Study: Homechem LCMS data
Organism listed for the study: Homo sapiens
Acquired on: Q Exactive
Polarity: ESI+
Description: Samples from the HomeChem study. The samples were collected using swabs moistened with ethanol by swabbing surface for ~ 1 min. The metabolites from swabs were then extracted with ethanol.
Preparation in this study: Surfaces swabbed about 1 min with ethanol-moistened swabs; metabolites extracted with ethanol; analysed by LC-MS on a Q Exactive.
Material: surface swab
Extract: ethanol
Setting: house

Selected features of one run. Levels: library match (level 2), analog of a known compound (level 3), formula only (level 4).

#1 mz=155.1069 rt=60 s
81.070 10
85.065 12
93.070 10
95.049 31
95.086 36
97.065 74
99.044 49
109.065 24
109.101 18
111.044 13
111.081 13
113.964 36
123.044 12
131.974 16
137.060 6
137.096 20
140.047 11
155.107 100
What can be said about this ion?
C9H15O2+; most likely C9H14O2 as [M+H]+. No structure assigned. Estimated probability 0.85.
Peak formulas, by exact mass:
m/z 81.070 C6H9+ (loss of C3H6O2)
m/z 85.065 C5H9O+ (loss of C4H6O)
m/z 93.070 C7H9+ (loss of C2H6O2)
m/z 95.049 C6H7O+ (loss of C3H8O)
m/z 95.086 C7H11+ (loss of C2H4O2)
m/z 97.065 C6H9O+ (loss of C3H6O)
m/z 99.044 C5H7O2+ (loss of C4H8)
m/z 109.065 C7H9O+ (loss of C2H6O)
m/z 109.101 C8H13+ (loss of CH2O2)
m/z 111.044 C6H7O2+ (loss of C3H8)
m/z 111.081 C7H11O+ (loss of C2H4O)
m/z 137.096 C9H13O+ (loss of H2O)
m/z 155.107 C9H15O2+ precursor

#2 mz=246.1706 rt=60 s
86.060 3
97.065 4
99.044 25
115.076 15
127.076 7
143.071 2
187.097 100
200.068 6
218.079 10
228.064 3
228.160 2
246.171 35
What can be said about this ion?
Tentative composition C12H24NO4+. Estimated probability 0.90.
Peak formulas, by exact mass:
m/z 99.044 C5H7O2+
m/z 115.076 C6H11O2+
m/z 127.076 C7H11O2+
m/z 187.097 C9H15O4+ (loss of C3H9N)
m/z 246.171 C12H24NO4+ precursor

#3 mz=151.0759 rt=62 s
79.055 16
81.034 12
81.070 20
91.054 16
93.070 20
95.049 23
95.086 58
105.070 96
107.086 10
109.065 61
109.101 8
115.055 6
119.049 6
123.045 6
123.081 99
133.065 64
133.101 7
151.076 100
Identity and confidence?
Ion formula C9H11O2+; adduct and structure open. Estimated probability 1.00.
Peak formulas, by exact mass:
m/z 79.055 C6H7+ (loss of C3H4O2)
m/z 81.034 C5H5O+ (loss of C4H6O)
m/z 81.070 C6H9+ (loss of C3H2O2)
m/z 91.054 C7H7+ (loss of C2H4O2)
m/z 93.070 C7H9+ (loss of C2H2O2)
m/z 95.049 C6H7O+ (loss of C3H4O)
m/z 95.086 C7H11+ (loss of C2O2)
m/z 105.070 C8H9+ (loss of CH2O2)
m/z 107.086 C8H11+ (loss of CO2)
m/z 109.065 C7H9O+ (loss of C2H2O)
m/z 115.055 C9H7+ (loss of 2 H2O)
m/z 119.049 C8H7O+ (loss of CH4O)
m/z 123.045 C7H7O2+ (loss of C2H4)
m/z 123.081 C8H11O+ (loss of CO)
m/z 133.065 C9H9O+ (loss of H2O)
m/z 151.076 C9H11O2+ precursor

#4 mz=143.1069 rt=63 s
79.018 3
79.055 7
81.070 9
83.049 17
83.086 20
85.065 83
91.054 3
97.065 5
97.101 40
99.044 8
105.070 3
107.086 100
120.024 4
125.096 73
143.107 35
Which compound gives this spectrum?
Ion formula C8H15O2+; adduct and structure open. Estimated probability 1.00.
Peak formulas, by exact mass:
m/z 79.055 C6H7+ (loss of C2H8O2)
m/z 81.070 C6H9+ (loss of C2H6O2)
m/z 83.049 C5H7O+ (loss of C3H8O)
m/z 83.086 C6H11+ (loss of C2H4O2)
m/z 85.065 C5H9O+ (loss of C3H6O)
m/z 97.065 C6H9O+ (loss of C2H6O)
m/z 97.101 C7H13+ (loss of CH2O2)
m/z 99.044 C5H7O2+ (loss of C3H8)
m/z 107.086 C8H11+ (loss of 2 H2O)
m/z 125.096 C8H13O+ (loss of H2O)
m/z 143.107 C8H15O2+ precursor

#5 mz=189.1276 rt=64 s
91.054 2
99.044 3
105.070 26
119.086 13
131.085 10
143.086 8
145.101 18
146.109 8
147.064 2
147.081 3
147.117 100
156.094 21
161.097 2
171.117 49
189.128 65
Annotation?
Ion formula C13H17O+; adduct and structure open. Estimated probability 1.00.
Peak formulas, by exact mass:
m/z 105.070 C8H9+ (loss of C5H8O)
m/z 119.086 C9H11+ (loss of C4H6O)
m/z 131.085 C10H11+ (loss of C3H6O)
m/z 143.086 C11H11+ (loss of C2H6O)
m/z 145.101 C11H13+ (loss of C2H4O)
m/z 147.117 C11H15+ (loss of C2H2O)
m/z 156.094 C12H12+•
m/z 171.117 C13H15+ (loss of H2O)
m/z 189.128 C13H17O+ precursor

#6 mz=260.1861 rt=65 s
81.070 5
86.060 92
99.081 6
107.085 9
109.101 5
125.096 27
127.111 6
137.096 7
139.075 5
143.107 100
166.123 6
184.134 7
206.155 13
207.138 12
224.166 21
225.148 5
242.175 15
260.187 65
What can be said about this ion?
Ion formula C13H26NO4+; adduct and structure open. Estimated probability 0.99.
Peak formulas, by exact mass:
m/z 81.070 C6H9+
m/z 86.060 C4H8NO+
m/z 99.081 C6H11O+
m/z 107.085 C8H11+
m/z 109.101 C8H13+
m/z 125.096 C8H13O+
m/z 127.111 C8H15O+
m/z 137.096 C9H13O+
m/z 139.075 C8H11O2+
m/z 143.107 C8H15O2+
m/z 166.123 C10H16NO+ (loss of C3H10O3)
m/z 184.134 C10H18NO2+ (loss of C3H8O2)
m/z 206.155 C13H20NO+ (loss of 3 H2O)
m/z 207.138 C13H19O2+ (loss of 2 H2O + NH3)
m/z 224.166 C13H22NO2+ (loss of 2 H2O)
m/z 225.148 C13H21O3+ (loss of H2O + NH3)
m/z 242.175 C13H24NO3+ (loss of H2O)
m/z 260.187 C13H26NO4+ precursor

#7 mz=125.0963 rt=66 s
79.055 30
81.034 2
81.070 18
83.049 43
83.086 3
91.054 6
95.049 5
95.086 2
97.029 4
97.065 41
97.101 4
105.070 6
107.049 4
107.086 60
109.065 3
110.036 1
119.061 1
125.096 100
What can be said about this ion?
Ion formula C8H13O+; adduct and structure open. Class: Organooxygen compounds. Estimated probability 1.00.
Peak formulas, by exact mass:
m/z 79.055 C6H7+ (loss of C2H6O)
m/z 81.034 C5H5O+ (loss of C3H8)
m/z 81.070 C6H9+ (loss of C2H4O)
m/z 83.049 C5H7O+ (loss of C3H6)
m/z 83.086 C6H11+ (loss of C2H2O)
m/z 91.054 C7H7+ (loss of CH6O)
m/z 95.049 C6H7O+ (loss of C2H6)
m/z 97.065 C6H9O+ (loss of C2H4)
m/z 97.101 C7H13+ (loss of CO)
m/z 107.086 C8H11+ (loss of H2O)
m/z 109.065 C7H9O+ (loss of CH4)
m/z 125.096 C8H13O+ precursor

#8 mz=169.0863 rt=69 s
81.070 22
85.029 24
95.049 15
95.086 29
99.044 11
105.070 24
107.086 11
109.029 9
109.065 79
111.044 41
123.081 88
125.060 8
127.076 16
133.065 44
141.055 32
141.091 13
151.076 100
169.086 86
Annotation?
Ion formula C9H13O3+; adduct and structure open. Estimated probability 1.00.
Peak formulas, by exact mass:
m/z 81.070 C6H9+ (loss of C3H4O3)
m/z 85.029 C4H5O2+ (loss of C5H8O)
m/z 95.049 C6H7O+ (loss of C3H6O2)
m/z 95.086 C7H11+ (loss of C2H2O3)
m/z 99.044 C5H7O2+ (loss of C4H6O)
m/z 105.070 C8H9+ (loss of CH2O2 + H2O)
m/z 107.086 C8H11+ (loss of CH2O3)
m/z 109.029 C6H5O2+ (loss of C3H8O)
m/z 109.065 C7H9O+ (loss of C2H4O2)
m/z 111.044 C6H7O2+ (loss of C3H6O)
m/z 123.081 C8H11O+ (loss of CH2O2)
m/z 125.060 C7H9O2+ (loss of C2H4O)
m/z 127.076 C7H11O2+ (loss of C2H2O)
m/z 133.065 C9H9O+ (loss of 2 H2O)
m/z 141.055 C7H9O3+ (loss of C2H4)
m/z 141.091 C8H13O2+ (loss of CO)
m/z 151.076 C9H11O2+ (loss of H2O)
m/z 169.086 C9H13O3+ precursor

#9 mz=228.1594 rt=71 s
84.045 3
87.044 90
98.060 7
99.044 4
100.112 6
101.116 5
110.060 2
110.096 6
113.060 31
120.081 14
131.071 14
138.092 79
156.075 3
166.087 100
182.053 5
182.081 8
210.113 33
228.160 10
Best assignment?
Ion formula C12H22NO3+; adduct and structure open. Estimated probability 0.94.
Peak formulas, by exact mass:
m/z 87.044 C4H7O2+
m/z 98.060 C5H8NO+
m/z 99.044 C5H7O2+
m/z 100.112 C6H14N+
m/z 110.096 C7H12N+
m/z 113.060 C6H9O2+
m/z 120.081 C8H10N+
m/z 131.071 C6H11O3+ (loss of C6H11N)
m/z 138.092 C8H12NO+ (loss of C4H10O2)
m/z 166.087 C9H12NO2+ (loss of C3H10O)
m/z 228.160 C12H22NO3+ precursor

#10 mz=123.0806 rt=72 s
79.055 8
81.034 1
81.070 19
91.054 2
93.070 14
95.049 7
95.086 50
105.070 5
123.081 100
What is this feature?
Ion formula C8H11O+; adduct and structure open. Estimated probability 1.00.
Peak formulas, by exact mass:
m/z 79.055 C6H7+ (loss of C2H4O)
m/z 81.070 C6H9+ (loss of C2H2O)
m/z 91.054 C7H7+ (loss of CH4O)
m/z 93.070 C7H9+ (loss of CH2O)
m/z 95.049 C6H7O+ (loss of C2H4)
m/z 95.086 C7H11+ (loss of CO)
m/z 105.070 C8H9+ (loss of H2O)
m/z 123.081 C8H11O+ precursor

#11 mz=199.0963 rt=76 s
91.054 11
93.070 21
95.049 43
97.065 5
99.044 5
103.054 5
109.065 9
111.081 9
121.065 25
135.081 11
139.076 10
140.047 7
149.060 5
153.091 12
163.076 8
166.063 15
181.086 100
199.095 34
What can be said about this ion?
C10H15O4+; most likely C10H14O4 as [M+H]+. No structure assigned. Estimated probability 0.91.
Peak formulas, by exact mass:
m/z 91.054 C7H7+
m/z 93.070 C7H9+
m/z 95.049 C6H7O+
m/z 97.065 C6H9O+
m/z 99.044 C5H7O2+
m/z 103.054 C8H7+ (loss of C2H8O4)
m/z 109.065 C7H9O+ (loss of C3H6O3)
m/z 111.081 C7H11O+ (loss of C3H4O3)
m/z 121.065 C8H9O+ (loss of C2H6O3)
m/z 135.081 C9H11O+ (loss of CH2O2 + H2O)
m/z 139.076 C8H11O2+ (loss of C2H4O2)
m/z 149.060 C9H9O2+ (loss of CH6O2)
m/z 153.091 C9H13O2+ (loss of CH2O2)
m/z 163.076 C10H11O2+ (loss of 2 H2O)
m/z 166.063 C9H10O3+•
m/z 181.086 C10H13O3+ (loss of H2O)
m/z 199.095 C10H15O4+ precursor

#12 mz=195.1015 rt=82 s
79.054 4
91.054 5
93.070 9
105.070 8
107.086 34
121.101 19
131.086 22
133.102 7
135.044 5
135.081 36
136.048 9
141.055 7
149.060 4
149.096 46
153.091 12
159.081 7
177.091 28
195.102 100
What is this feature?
Ion formula C11H15O3+; adduct and structure open. Estimated probability 1.00.
Peak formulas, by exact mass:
m/z 79.054 C6H7+
m/z 91.054 C7H7+
m/z 93.070 C7H9+
m/z 105.070 C8H9+ (loss of C3H6O3)
m/z 107.086 C8H11+ (loss of C3H4O3)
m/z 121.101 C9H13+ (loss of C2H2O3)
m/z 131.086 C10H11+ (loss of CH2O2 + H2O)
m/z 133.102 C10H13+ (loss of CH2O3)
m/z 135.044 C8H7O2+ (loss of C3H8O)
m/z 135.081 C9H11O+ (loss of C2H4O2)
m/z 141.055 C7H9O3+ (loss of C4H6)
m/z 149.060 C9H9O2+ (loss of C2H6O)
m/z 149.096 C10H13O+ (loss of CH2O2)
m/z 153.091 C9H13O2+ (loss of C2H2O)
m/z 159.081 C11H11O+ (loss of 2 H2O)
m/z 177.091 C11H13O2+ (loss of H2O)
m/z 195.102 C11H15O3+ precursor

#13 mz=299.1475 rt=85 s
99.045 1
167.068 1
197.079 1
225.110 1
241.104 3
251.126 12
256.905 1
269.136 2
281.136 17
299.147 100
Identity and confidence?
C13H24NaO6+; most likely C13H24O6 as [M+Na]+. No structure assigned. Estimated probability 0.96.
Peak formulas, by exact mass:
m/z 99.045 C5H7O2+
m/z 167.068 C7H12NaO3+
m/z 197.079 C8H14NaO4+
m/z 225.110 C10H18NaO4+ (loss of C3H6O2)
m/z 241.104 C10H18NaO5+ (loss of C3H6O)
m/z 251.126 C12H20NaO4+ (loss of CH4O2)
m/z 269.136 C12H22NaO5+ (loss of CH2O)
m/z 281.136 C13H22NaO5+ (loss of H2O)
m/z 299.147 C13H24NaO6+ precursor

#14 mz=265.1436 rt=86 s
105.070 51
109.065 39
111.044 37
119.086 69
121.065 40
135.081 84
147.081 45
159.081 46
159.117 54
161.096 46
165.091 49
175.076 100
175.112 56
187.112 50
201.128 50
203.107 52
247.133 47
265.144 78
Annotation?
Ion formula C15H21O4+; adduct and structure open. Estimated probability 1.00.
Peak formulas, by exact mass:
m/z 105.070 C8H9+
m/z 109.065 C7H9O+
m/z 111.044 C6H7O2+
m/z 119.086 C9H11+
m/z 121.065 C8H9O+
m/z 135.081 C9H11O+
m/z 147.081 C10H11O+
m/z 159.081 C11H11O+
m/z 159.117 C12H15+
m/z 161.096 C11H13O+
m/z 165.091 C10H13O2+
m/z 175.076 C11H11O2+ (loss of C4H10O2)
m/z 175.112 C12H15O+ (loss of C3H6O3)
m/z 187.112 C13H15O+ (loss of C2H6O3)
m/z 201.128 C14H17O+ (loss of CH2O2 + H2O)
m/z 203.107 C13H15O2+ (loss of C2H6O2)
m/z 247.133 C15H19O3+ (loss of H2O)
m/z 265.144 C15H21O4+ precursor

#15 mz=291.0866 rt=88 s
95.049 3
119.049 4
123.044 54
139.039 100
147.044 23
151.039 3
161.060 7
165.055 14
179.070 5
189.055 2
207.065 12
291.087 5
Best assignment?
[M+H]+ of epicatechin (C15H14O6); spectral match. Oc1cc(O)c2c(c1)OC(c1ccc(O)c(O)c1)C(O)C2 The spectrum does not separate it from 3`,4,4`,5,7-Pentahydroxyflavan (Oc1cc(O)c2c(c1)OC(c1ccc(O)c(O)c1)CC2O).
Peak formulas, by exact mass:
m/z 95.049 C6H7O+
m/z 119.049 C8H7O+
m/z 123.044 C7H7O2+
m/z 139.039 C7H7O3+
m/z 147.044 C9H7O2+
m/z 151.039 C8H7O3+
m/z 161.060 C10H9O2+
m/z 165.055 C9H9O3+
m/z 179.070 C10H11O3+
m/z 189.055 C11H9O3+
m/z 207.065 C11H11O4+ (loss of C4H4O2)
m/z 291.087 C15H15O6+ precursor

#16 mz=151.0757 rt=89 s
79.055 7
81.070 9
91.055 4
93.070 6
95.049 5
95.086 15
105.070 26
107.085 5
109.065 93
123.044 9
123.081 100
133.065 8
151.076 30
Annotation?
Ion formula C9H11O2+; adduct and structure open. Estimated probability 1.00.
Peak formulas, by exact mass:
m/z 79.055 C6H7+ (loss of C3H4O2)
m/z 81.070 C6H9+ (loss of C3H2O2)
m/z 91.055 C7H7+ (loss of C2H4O2)
m/z 93.070 C7H9+ (loss of C2H2O2)
m/z 95.049 C6H7O+ (loss of C3H4O)
m/z 95.086 C7H11+ (loss of C2O2)
m/z 105.070 C8H9+ (loss of CH2O2)
m/z 107.085 C8H11+ (loss of CO2)
m/z 109.065 C7H9O+ (loss of C2H2O)
m/z 123.044 C7H7O2+ (loss of C2H4)
m/z 123.081 C8H11O+ (loss of CO)
m/z 133.065 C9H9O+ (loss of H2O)
m/z 151.076 C9H11O2+ precursor

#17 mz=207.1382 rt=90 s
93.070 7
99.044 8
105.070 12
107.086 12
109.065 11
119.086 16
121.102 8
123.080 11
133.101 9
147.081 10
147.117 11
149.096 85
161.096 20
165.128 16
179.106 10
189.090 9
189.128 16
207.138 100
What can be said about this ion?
C13H19O2+; most likely C13H18O2 as [M+H]+. No structure assigned. Estimated probability 0.79.
Chance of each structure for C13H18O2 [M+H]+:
4-Oxo-b-ionone, CC(=O)C=CC1=C(C)C(=O)CCC1(C)C 7%
CC1=CCC2(O1)C(C)=CC(=O)CC2(C)C 6%
3,5,5-trimethyl-4-[(E)-3-oxobut-1-enyl]cyclohex-3-en-1-one, CC(=O)C=CC1=C(C)CC(=O)CC1(C)C 5%
other 82%
Peak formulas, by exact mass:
m/z 93.070 C7H9+
m/z 99.044 C5H7O2+
m/z 105.070 C8H9+
m/z 107.086 C8H11+
m/z 109.065 C7H9O+ (loss of C6H10O)
m/z 119.086 C9H11+ (loss of C4H8O2)
m/z 121.102 C9H13+ (loss of C4H6O2)
m/z 123.080 C8H11O+ (loss of C5H8O)
m/z 133.101 C10H13+ (loss of C3H6O2)
m/z 147.081 C10H11O+ (loss of C3H8O)
m/z 147.117 C11H15+ (loss of C2H4O2)
m/z 149.096 C10H13O+ (loss of C3H6O)
m/z 161.096 C11H13O+ (loss of C2H6O)
m/z 165.128 C11H17O+ (loss of C2H2O)
m/z 179.106 C11H15O2+ (loss of C2H4)
m/z 189.128 C13H17O+ (loss of H2O)
m/z 207.138 C13H19O2+ precursor

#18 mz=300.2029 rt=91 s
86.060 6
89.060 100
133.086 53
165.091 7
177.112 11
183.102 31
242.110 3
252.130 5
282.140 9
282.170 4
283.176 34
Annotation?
Best structure, with high confidence: Hexaethylene glycol, OCCOCCOCCOCCOCCOCCO (C12H26O7, [M+NH4]+). Class: Organooxygen compounds. Estimated probability 0.91.
Chance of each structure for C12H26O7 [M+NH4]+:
Hexaethylene glycol, OCCOCCOCCOCCOCCOCCO 91%
other 9%
Peak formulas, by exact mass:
m/z 89.060 C4H9O2+ from *CCOCCO
m/z 133.086 C6H13O3+ from *CCOCCOCCO
m/z 165.091 C10H13O2+
m/z 183.102 C10H15O3+
m/z 283.176 C12H27O7+ (loss of NH3)

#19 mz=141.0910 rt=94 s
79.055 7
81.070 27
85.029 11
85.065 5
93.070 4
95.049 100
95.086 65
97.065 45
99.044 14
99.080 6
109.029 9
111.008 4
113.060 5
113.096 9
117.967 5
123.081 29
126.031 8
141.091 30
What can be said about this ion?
Ion formula C8H13O2+; adduct and structure open. Estimated probability 1.00.
Chance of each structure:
3-(oxan-2-yl)propanoic acid, O=C(O)CCC1CCCCO1 as [M+H-H2O]+ 11%
Dimedone, CC1(C)CC(=O)CC(=O)C1 as [M+H]+ 10%
5-(1-hydroxy-2-methylpropyl)oxolan-2-one, CC(C)C(O)C1CCC(=O)O1 as [M+H-H2O]+ 6%
other 73%
Peak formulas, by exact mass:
m/z 79.055 C6H7+ (loss of C2H6O2)
m/z 81.070 C6H9+ (loss of C2H4O2)
m/z 85.029 C4H5O2+ (loss of C4H8)
m/z 85.065 C5H9O+ (loss of C3H4O)
m/z 95.049 C6H7O+ (loss of C2H6O)
m/z 95.086 C7H11+ (loss of CH2O2)
m/z 97.065 C6H9O+ (loss of C2H4O)
m/z 99.044 C5H7O2+ (loss of C3H6)
m/z 99.080 C6H11O+ (loss of C2H2O)
m/z 113.060 C6H9O2+ (loss of C2H4)
m/z 113.096 C7H13O+ (loss of CO)
m/z 123.081 C8H11O+ (loss of H2O)
m/z 141.091 C8H13O2+ precursor

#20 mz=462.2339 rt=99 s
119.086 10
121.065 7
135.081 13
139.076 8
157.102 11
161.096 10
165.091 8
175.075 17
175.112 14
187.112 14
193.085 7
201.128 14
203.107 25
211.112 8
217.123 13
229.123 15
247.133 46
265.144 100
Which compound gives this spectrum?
C21H36NO10+; most likely C21H32O10 as [M+NH4]+. No structure assigned. Class: Prenol lipids. Estimated probability 0.97.
Chance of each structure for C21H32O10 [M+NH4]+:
dihydrophaseic acid 4-O-glucoside, CC(C=CC1(O)C2(C)COC1(C)CC(OC1OC(CO)C(O)C(O)C1O)C2)=CC(=O)O 27%
CC1C2(OC3OC(CO)C(O)C(O)C3O)CC34CC(=O)OC3(CC(O)C4C)C1(C)CO2 5%
other 68%
Peak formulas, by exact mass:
m/z 119.086 C9H11+
m/z 121.065 C8H9O+
m/z 135.081 C9H11O+
m/z 139.076 C8H11O2+
m/z 157.102 C12H13+
m/z 161.096 C11H13O+
m/z 165.091 C10H13O2+
m/z 175.075 C11H11O2+
m/z 175.112 C12H15O+
m/z 187.112 C13H15O+
m/z 193.085 C11H13O3+
m/z 201.128 C14H17O+
m/z 203.107 C13H15O2+
m/z 211.112 C15H15O+
m/z 217.123 C14H17O2+
m/z 229.123 C15H17O2+
m/z 247.133 C15H19O3+
m/z 265.144 C15H21O4+

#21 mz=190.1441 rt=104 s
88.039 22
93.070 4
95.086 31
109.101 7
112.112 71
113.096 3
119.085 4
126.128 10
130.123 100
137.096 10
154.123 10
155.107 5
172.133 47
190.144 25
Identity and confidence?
C9H20NO3+; most likely C9H19NO3 as [M+H]+. No structure assigned. Estimated probability 0.99.
Chance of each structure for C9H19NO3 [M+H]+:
CCCCCC(O)C(N)CC(=O)O (in silico) 19%
CCCCC(O)CC(N)CC(=O)O (in silico) 3%
other 78%
Peak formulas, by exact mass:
m/z 88.039 C3H6NO2+
m/z 95.086 C7H11+ (loss of C2H9NO3)
m/z 109.101 C8H13+ (loss of CH7NO3)
m/z 112.112 C7H14N+ (loss of C2H6O3)
m/z 119.085 C9H11+ (loss of H9NO3)
m/z 126.128 C8H16N+ (loss of CH2O2 + H2O)
m/z 130.123 C7H16NO+ (loss of C2H4O2)
m/z 137.096 C9H13O+ (loss of 2 H2O + NH3)
m/z 154.123 C9H16NO+ (loss of 2 H2O)
m/z 155.107 C9H15O2+ (loss of H2O + NH3)
m/z 172.133 C9H18NO2+ (loss of H2O)
m/z 190.144 C9H20NO3+ precursor

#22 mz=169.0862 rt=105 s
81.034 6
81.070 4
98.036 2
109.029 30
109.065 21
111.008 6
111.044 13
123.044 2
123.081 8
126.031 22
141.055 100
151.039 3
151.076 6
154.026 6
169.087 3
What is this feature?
Ion formula C9H13O3+; adduct and structure open. Estimated probability 1.00.
Peak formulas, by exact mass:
m/z 81.034 C5H5O+ (loss of C4H8O2)
m/z 81.070 C6H9+ (loss of C3H4O3)
m/z 109.029 C6H5O2+ (loss of C3H8O)
m/z 109.065 C7H9O+ (loss of C2H4O2)
m/z 111.008 C5H3O3+ (loss of C4H10)
m/z 111.044 C6H7O2+ (loss of C3H6O)
m/z 123.081 C8H11O+ (loss of CH2O2)
m/z 126.031 C6H6O3+•
m/z 141.055 C7H9O3+ (loss of C2H4)
m/z 151.076 C9H11O2+ (loss of H2O)
m/z 169.087 C9H13O3+ precursor

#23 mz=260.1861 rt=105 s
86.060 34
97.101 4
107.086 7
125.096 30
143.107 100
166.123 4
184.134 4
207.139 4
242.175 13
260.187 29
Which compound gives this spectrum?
Ion formula C13H26NO4+; adduct and structure open. Estimated probability 0.99.
Peak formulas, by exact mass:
m/z 86.060 C4H8NO+
m/z 97.101 C7H13+
m/z 107.086 C8H11+
m/z 125.096 C8H13O+
m/z 143.107 C8H15O2+
m/z 166.123 C10H16NO+ (loss of C3H10O3)
m/z 242.175 C13H24NO3+ (loss of H2O)
m/z 260.187 C13H26NO4+ precursor

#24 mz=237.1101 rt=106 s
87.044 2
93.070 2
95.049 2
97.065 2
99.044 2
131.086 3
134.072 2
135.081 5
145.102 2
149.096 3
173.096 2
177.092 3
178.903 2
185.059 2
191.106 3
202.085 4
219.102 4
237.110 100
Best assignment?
Ion formula C11H18NaO4+; adduct and structure open. Another ion of the same compound would help confirm this. Estimated probability 0.92.
Peak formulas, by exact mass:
m/z 87.044 C4H7O2+
m/z 93.070 C7H9+
m/z 95.049 C6H7O+
m/z 97.065 C6H9O+
m/z 99.044 C5H7O2+
m/z 131.086 C10H11+
m/z 134.072 C9H10O+•
m/z 135.081 C9H11O+
m/z 145.102 C11H13+ (loss of H5NaO4)
m/z 149.096 C10H13O+ (loss of CH5NaO3)
m/z 177.092 C11H13O2+ (loss of H5NaO2)
m/z 237.110 C11H18NaO4+ precursor

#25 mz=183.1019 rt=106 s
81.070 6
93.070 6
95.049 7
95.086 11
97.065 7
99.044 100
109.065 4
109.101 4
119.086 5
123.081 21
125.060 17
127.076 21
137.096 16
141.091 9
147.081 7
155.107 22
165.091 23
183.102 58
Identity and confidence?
Ion formula C10H15O3+; adduct and structure open. Estimated probability 1.00.
Peak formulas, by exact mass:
m/z 81.070 C6H9+
m/z 93.070 C7H9+ (loss of C3H6O3)
m/z 95.049 C6H7O+ (loss of C4H8O2)
m/z 95.086 C7H11+ (loss of C3H4O3)
m/z 97.065 C6H9O+ (loss of C4H6O2)
m/z 99.044 C5H7O2+ (loss of C5H8O)
m/z 119.086 C9H11+ (loss of CH2O2 + H2O)
m/z 123.081 C8H11O+ (loss of C2H4O2)
m/z 125.060 C7H9O2+ (loss of C3H6O)
m/z 127.076 C7H11O2+ (loss of C3H4O)
m/z 137.096 C9H13O+ (loss of CH2O2)
m/z 141.091 C8H13O2+ (loss of C2H2O)
m/z 147.081 C10H11O+ (loss of 2 H2O)
m/z 155.107 C9H15O2+ (loss of CO)
m/z 165.091 C10H13O2+ (loss of H2O)
m/z 183.102 C10H15O3+ precursor

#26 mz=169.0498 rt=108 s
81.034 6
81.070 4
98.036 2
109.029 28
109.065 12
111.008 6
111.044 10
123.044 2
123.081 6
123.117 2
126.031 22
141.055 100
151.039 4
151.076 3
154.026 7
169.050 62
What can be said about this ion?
Ion formula C8H9O4+; adduct and structure open. Estimated probability 1.00.
Peak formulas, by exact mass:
m/z 81.034 C5H5O+ (loss of C3H4O3)
m/z 81.070 C6H9+ (loss of C2O4)
m/z 109.029 C6H5O2+ (loss of C2H4O2)
m/z 111.008 C5H3O3+ (loss of C3H6O)
m/z 111.044 C6H7O2+ (loss of C2H2O2)
m/z 126.031 C6H6O3+•
m/z 141.055 C7H9O3+ (loss of CO)
m/z 151.039 C8H7O3+ (loss of H2O)
m/z 169.050 C8H9O4+ precursor

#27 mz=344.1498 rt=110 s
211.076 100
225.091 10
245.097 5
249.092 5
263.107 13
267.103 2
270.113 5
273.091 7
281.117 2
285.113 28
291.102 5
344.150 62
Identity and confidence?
Tentative composition C19H22NO5+. Estimated probability 0.84.
Peak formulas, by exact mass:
m/z 211.076 C14H11O2+
m/z 225.091 C15H13O2+
m/z 245.097 C18H13O+ (loss of CH9NO4)
m/z 249.092 C17H13O2+ (loss of C2H9NO3)
m/z 263.107 C18H15O2+ (loss of CH7NO3)
m/z 270.113 C16H16NO3+ (loss of C3H6O2)
m/z 273.091 C19H13O2+ (loss of H9NO3)
m/z 285.113 C17H17O4+ (loss of C2H5NO)
m/z 291.102 C19H15O3+ (loss of 2 H2O + NH3)
m/z 344.150 C19H22NO5+ precursor

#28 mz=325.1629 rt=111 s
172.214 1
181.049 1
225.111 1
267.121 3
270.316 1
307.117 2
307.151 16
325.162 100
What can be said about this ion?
C15H26NaO6+; most likely C15H26O6 as [M+Na]+. No structure assigned. Estimated probability 0.96.
Peak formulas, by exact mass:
m/z 225.111 C10H18NaO4+
m/z 267.121 C12H20NaO5+ (loss of C3H6O)
m/z 307.151 C15H24NaO5+ (loss of H2O)
m/z 325.162 C15H26NaO6+ precursor

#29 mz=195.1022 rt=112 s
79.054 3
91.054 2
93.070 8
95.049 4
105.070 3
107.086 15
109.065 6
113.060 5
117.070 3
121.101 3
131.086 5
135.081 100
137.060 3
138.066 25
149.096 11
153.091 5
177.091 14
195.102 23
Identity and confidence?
Ion formula C11H15O3+; adduct and structure open. Estimated probability 1.00.
Peak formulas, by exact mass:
m/z 93.070 C7H9+
m/z 95.049 C6H7O+
m/z 107.086 C8H11+ (loss of C3H4O3)
m/z 109.065 C7H9O+ (loss of C4H6O2)
m/z 113.060 C6H9O2+ (loss of C5H6O)
m/z 131.086 C10H11+ (loss of CH2O2 + H2O)
m/z 135.081 C9H11O+ (loss of C2H4O2)
m/z 149.096 C10H13O+ (loss of CH2O2)
m/z 153.091 C9H13O2+ (loss of C2H2O)
m/z 177.091 C11H13O2+ (loss of H2O)
m/z 195.102 C11H15O3+ precursor
